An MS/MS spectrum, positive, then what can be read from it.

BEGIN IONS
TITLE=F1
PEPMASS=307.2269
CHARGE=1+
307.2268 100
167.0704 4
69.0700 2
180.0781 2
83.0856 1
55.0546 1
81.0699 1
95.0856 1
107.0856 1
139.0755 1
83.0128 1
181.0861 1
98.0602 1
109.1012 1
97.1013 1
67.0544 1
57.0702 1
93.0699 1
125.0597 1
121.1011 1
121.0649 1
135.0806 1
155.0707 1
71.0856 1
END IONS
Assigned ions: 167.0704 C9H11O3+, 69.0700 C5H9+. The ion is C19H31O3+. Estimated probability 1.00. tR 7.4 min.

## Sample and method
Organism or sample type: Alternaria
Mass spectrometer: Q Exactive
Method: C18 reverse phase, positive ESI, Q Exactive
Extract: ethyl acetate
Time: 3 weeks
Material: fungal culture extract
Dataset: Chemical and Genetic Fungal Diversity
Repository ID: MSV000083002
